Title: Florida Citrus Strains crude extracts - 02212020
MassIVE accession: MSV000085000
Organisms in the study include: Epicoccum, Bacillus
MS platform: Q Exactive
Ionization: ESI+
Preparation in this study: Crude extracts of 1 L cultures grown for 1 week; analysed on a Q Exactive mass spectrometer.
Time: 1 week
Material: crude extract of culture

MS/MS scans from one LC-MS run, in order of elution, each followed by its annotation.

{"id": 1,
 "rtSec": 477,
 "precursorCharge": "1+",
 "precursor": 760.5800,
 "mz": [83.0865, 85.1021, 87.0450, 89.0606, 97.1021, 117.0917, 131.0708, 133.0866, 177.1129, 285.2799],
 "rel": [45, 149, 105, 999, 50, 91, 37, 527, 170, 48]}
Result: Ion C38H82NO13+, likely [M+NH4]+ of C38H78O13; structure open. Likely class: Organooxygen compounds. (p = 0.97).
Candidates for C38H78O13 [M+NH4]+, with the chance of each: CCCCCCCCCCCCCCOCCOCCOCCOCCOCCOCCOCCOCCOCCOCCOCCOCCO 0.30; something else 0.70
Peak formulas, by exact mass: 83.0865 C6H11+; 85.1021 C6H13+; 87.0450 C4H7O2+; 89.0606 C4H9O2+; 97.1021 C7H13+; 117.0917 C6H13O2+; 133.0866 C6H13O3+; 177.1129 C8H17O4+; 285.2799 C18H37O2+

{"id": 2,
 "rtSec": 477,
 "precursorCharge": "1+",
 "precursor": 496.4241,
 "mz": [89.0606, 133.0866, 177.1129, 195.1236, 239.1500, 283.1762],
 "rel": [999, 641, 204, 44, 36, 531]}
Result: Ion C26H58NO7+, likely [M+NH4]+ of C26H54O7; structure open. Likely class: Organooxygen compounds. (p = 0.92).
Candidates for C26H54O7 [M+NH4]+, with the chance of each: 3,6,9,12,15,18-Hexaoxadotriacontan-1-ol, CCCCCCCCCCCCCCOCCOCCOCCOCCOCCOCCO 0.30; CCCCCCCCCCCCC(C)OCCOCCOCCOCCOCCOCCO (in silico) 0.07; something else 0.63
Peak formulas, by exact mass: 195.1236 C8H19O5+; 283.1762 C12H27O7+

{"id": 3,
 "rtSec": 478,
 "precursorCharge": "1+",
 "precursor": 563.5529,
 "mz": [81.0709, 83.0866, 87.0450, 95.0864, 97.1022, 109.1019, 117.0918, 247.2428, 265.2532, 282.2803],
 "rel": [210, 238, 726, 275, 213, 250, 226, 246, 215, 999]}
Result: Ion formula C36H71N2O2+; adduct and structure open. (p = 0.98).
Peak formulas, by exact mass: 81.0709 C6H9+; 83.0866 C6H11+; 87.0450 C4H7O2+; 95.0864 C7H11+; 97.1022 C7H13+; 109.1019 C8H13+; 117.0918 C6H13O2+; 247.2428 C18H31+; 265.2532 C18H33O+; 282.2803 C18H36NO+

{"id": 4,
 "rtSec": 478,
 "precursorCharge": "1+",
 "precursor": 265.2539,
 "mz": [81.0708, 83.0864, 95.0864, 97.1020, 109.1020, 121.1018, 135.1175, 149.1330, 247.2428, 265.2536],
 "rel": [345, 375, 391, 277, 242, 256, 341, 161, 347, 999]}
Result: Ion formula C18H33O+; adduct and structure open. (p = 1.00) Co-elutes with 3, which gives this ion as a fragment: possibly formed in the source.
Peak formulas, by exact mass: 81.0708 C6H9+; 83.0864 C6H11+; 95.0864 C7H11+; 97.1020 C7H13+; 109.1020 C8H13+; 121.1018 C9H13+; 135.1175 C10H15+; 149.1330 C11H17+; 247.2428 C18H31+; 265.2536 C18H33O+ precursor

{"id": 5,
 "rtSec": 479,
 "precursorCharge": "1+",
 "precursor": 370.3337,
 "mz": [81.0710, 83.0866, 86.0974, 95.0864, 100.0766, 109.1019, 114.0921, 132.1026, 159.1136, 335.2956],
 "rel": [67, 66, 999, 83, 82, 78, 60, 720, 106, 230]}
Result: Ion formula C22H44NO3+; adduct and structure open. Likely class: Carboxylic acids and derivatives. (p = 1.00).
Peak formulas, by exact mass: 81.0710 C6H9+; 83.0866 C6H11+; 86.0974 C5H12N+; 95.0864 C7H11+; 100.0766 C5H10NO+; 109.1019 C8H13+; 114.0921 C6H12NO+; 132.1026 C6H14NO2+; 335.2956 C22H39O2+

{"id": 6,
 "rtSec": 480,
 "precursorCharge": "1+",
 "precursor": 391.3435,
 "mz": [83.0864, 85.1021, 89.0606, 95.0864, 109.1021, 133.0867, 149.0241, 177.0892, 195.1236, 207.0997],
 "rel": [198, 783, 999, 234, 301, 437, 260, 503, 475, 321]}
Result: Ion C22H47O5+, likely [M+H]+ of C22H46O5; structure open. (p = 0.95).
Candidates for C22H46O5 [M+H]+, with the chance of each: 2-[2-[2-(2-tetradecoxyethoxy)ethoxy]ethoxy]ethanol, CCCCCCCCCCCCCCOCCOCCOCCOCCO 0.37; something else 0.63
Peak formulas, by exact mass: 83.0864 C6H11+; 85.1021 C6H13+; 95.0864 C7H11+; 109.1021 C8H13+; 195.1236 C8H19O5+

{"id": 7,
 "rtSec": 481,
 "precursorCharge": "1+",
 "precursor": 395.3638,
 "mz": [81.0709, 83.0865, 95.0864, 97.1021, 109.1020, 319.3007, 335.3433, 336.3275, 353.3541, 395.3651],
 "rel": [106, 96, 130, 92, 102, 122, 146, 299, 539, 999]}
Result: Ion formula C24H47N2O2+; adduct and structure open. (p = 0.95).
Peak formulas, by exact mass: 81.0709 C6H9+; 83.0865 C6H11+; 95.0864 C7H11+; 97.1021 C7H13+; 109.1020 C8H13+; 319.3007 C22H39O+; 335.3433 C22H43N2+; 336.3275 C22H42NO+; 353.3541 C22H45N2O+; 395.3651 C24H47N2O2+ precursor

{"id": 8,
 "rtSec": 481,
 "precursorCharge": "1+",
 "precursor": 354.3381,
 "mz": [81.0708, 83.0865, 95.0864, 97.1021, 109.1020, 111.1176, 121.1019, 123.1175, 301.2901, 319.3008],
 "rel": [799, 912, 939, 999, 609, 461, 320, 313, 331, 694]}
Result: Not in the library, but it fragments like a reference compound (NCCCCCCCCCCCCCCCC(=O)C1CCCCC1) offset by +15.9949 = +O. So [M+H]+ of C22H43NO2. The scaffold is a hypothesis.
Peak formulas, by exact mass: 81.0708 C6H9+; 83.0865 C6H11+; 95.0864 C7H11+; 97.1021 C7H13+; 109.1020 C8H13+; 111.1176 C8H15+; 121.1019 C9H13+; 123.1175 C9H15+; 319.3008 C22H39O+

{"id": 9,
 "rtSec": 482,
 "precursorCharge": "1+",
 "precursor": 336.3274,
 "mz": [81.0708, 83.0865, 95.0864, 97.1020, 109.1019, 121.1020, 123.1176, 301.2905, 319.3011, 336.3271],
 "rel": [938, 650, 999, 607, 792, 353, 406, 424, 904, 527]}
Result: Ion formula C22H42NO+; adduct and structure open. (p = 0.99) May be an in-source fragment of 7.
Peak formulas, by exact mass: 81.0708 C6H9+; 83.0865 C6H11+; 95.0864 C7H11+; 97.1020 C7H13+; 109.1019 C8H13+; 121.1020 C9H13+; 123.1176 C9H15+; 301.2905 C22H37+; 319.3011 C22H39O+; 336.3271 C22H42NO+ precursor

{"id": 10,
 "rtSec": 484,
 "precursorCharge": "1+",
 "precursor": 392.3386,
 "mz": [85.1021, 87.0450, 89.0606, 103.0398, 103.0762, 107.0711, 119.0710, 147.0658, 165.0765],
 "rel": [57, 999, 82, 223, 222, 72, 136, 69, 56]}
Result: Formula only (level 4): C21H42O5, [M+NH4]+.
Peak formulas, by exact mass: 85.1021 C6H13+; 87.0450 C4H7O2+; 103.0398 C4H7O3+; 103.0762 C5H11O2+; 107.0711 C4H11O3+; 119.0710 C5H11O3+; 147.0658 C6H11O4+; 165.0765 C6H13O5+

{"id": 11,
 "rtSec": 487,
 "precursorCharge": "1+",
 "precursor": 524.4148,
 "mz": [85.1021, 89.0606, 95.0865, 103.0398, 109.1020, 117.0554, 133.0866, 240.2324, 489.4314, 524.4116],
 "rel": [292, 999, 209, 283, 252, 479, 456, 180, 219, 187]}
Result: Ion C27H58NO8+, likely [M+NH4]+ of C27H54O8; structure open. (p = 0.94).
Candidates for C27H54O8 [M+NH4]+, with the chance of each: CCCCCCCCCCCCCOCCOCCOCCOCCOCCOCCC(=O)OC 0.10; something else 0.90
Peak formulas, by exact mass: 85.1021 C6H13+; 95.0865 C7H11+; 103.0398 C4H7O3+; 109.1020 C8H13+; 117.0554 C5H9O3+

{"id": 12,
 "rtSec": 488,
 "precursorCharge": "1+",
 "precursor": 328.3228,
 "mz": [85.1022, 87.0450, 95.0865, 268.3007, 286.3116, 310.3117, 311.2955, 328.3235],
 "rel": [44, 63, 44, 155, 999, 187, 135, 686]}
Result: Ion C20H42NO2+, likely [M+H]+ of C20H41NO2; structure open. (p = 0.82).
Peak formulas, by exact mass: 85.1022 C6H13+; 87.0450 C4H7O2+; 95.0865 C7H11+; 268.3007 C18H38N+; 286.3116 C18H40NO+; 310.3117 C20H40NO+; 311.2955 C20H39O2+; 328.3235 C20H42NO2+ precursor

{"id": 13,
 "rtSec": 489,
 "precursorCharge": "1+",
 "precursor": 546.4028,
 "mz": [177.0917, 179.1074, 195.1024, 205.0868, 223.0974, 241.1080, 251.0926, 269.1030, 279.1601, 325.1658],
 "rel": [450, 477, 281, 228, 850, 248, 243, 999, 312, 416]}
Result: Ion C29H56NO8+, likely [M+NH4]+ of C29H52O8; structure open. (p = 0.98).
Peak formulas, by exact mass: 177.0917 C11H13O2+; 179.1074 C11H15O2+; 195.1024 C11H15O3+; 205.0868 C12H13O3+; 223.0974 C12H15O4+; 241.1080 C12H17O5+; 251.0926 C13H15O5+; 269.1030 C13H17O6+; 279.1601 C16H23O4+

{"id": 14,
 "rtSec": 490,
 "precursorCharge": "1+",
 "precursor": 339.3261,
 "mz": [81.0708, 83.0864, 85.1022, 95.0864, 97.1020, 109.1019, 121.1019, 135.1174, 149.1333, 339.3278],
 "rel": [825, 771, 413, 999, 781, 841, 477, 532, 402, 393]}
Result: Ion C22H43O2+, likely [M+H]+ of C22H42O2; structure open. (p = 0.74).
Peak formulas, by exact mass: 81.0708 C6H9+; 83.0864 C6H11+; 85.1022 C6H13+; 95.0864 C7H11+; 97.1020 C7H13+; 109.1019 C8H13+; 121.1019 C9H13+; 135.1174 C10H15+; 149.1333 C11H17+; 339.3278 C22H43O2+ precursor

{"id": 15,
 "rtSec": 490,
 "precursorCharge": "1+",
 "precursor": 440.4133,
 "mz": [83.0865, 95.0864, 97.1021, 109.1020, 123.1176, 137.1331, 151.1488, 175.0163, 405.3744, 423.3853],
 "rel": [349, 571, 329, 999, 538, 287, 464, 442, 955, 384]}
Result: Ion C27H54NO3+, likely [M+NH4]+ of C27H50O3; structure open. (p = 0.91).
Peak formulas, by exact mass: 83.0865 C6H11+; 95.0864 C7H11+; 97.1021 C7H13+; 109.1020 C8H13+; 123.1176 C9H15+; 137.1331 C10H17+; 151.1488 C11H19+; 405.3744 C27H49O2+; 423.3853 C27H51O3+

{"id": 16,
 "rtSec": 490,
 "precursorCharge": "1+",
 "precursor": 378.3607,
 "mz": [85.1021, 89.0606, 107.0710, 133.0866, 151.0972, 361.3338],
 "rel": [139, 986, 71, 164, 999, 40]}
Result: Ion C21H48NO4+, likely [M+NH4]+ of C21H44O4; structure open. (p = 0.99).
Candidates for C21H44O4 [M+NH4]+, with the chance of each: 2-[2-(2-pentadecoxyethoxy)ethoxy]ethanol, CCCCCCCCCCCCCCCOCCOCCOCCO 0.51; something else 0.49
Peak formulas, by exact mass: 85.1021 C6H13+; 107.0710 C4H11O3+; 151.0972 C6H15O4+

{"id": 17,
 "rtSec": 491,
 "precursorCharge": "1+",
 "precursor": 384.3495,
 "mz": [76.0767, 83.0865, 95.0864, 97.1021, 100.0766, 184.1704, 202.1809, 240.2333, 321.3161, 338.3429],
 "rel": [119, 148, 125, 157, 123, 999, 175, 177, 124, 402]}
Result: Ion C23H46NO3+, likely [M+H]+ of C23H45NO3; structure open. (p = 0.75).
Peak formulas, by exact mass: 76.0767 C3H10NO+; 83.0865 C6H11+; 95.0864 C7H11+; 97.1021 C7H13+; 100.0766 C5H10NO+; 184.1704 C11H22NO+; 202.1809 C11H24NO2+; 240.2333 C15H30NO+; 321.3161 C22H41O+; 338.3429 C22H44NO+

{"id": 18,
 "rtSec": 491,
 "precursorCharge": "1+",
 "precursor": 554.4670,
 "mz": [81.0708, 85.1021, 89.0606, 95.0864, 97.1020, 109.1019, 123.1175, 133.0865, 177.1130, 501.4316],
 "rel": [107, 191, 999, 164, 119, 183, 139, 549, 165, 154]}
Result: Ion C29H64NO8+, likely [M+NH4]+ of C29H60O8; structure open. Likely class: Organooxygen compounds. (p = 0.91).
Candidates for C29H60O8 [M+NH4]+, with the chance of each: CCCCCCCCCCCCCCCOCCOCCOCCOCCOCCOCCOCCO 0.48; something else 0.52
Peak formulas, by exact mass: 81.0708 C6H9+; 85.1021 C6H13+; 95.0864 C7H11+; 97.1020 C7H13+; 109.1019 C8H13+; 123.1175 C9H15+

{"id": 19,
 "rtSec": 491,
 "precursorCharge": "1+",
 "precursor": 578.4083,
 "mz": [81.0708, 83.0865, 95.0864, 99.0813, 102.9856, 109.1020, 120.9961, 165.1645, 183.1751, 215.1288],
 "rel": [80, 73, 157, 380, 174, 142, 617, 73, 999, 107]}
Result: Ion C30H60NO7S+, likely [M+NH4]+ of C30H56O7S; structure open. (p = 0.97).
Peak formulas, by exact mass: 81.0708 C6H9+; 83.0865 C6H11+; 95.0864 C7H11+; 99.0813 C6H11O+; 102.9856 C3H3O2S+; 109.1020 C8H13+; 120.9961 C3H5O3S+; 165.1645 C12H21+; 183.1751 C12H23O+; 215.1288 C11H19O4+

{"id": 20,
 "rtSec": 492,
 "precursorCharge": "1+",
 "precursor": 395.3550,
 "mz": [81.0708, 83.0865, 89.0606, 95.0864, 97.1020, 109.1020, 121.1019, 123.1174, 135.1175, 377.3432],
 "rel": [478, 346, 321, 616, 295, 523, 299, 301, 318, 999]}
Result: Level 3: related to FA 22:1, with +C3H4O (+56.0262 Da). So [M+H]+ of C25H46O3. The formula is firmer than the structure.
Peak formulas, by exact mass: 81.0708 C6H9+; 83.0865 C6H11+; 95.0864 C7H11+; 97.1020 C7H13+; 109.1020 C8H13+; 121.1019 C9H13+; 123.1174 C9H15+; 135.1175 C10H15+; 377.3432 C25H45O2+
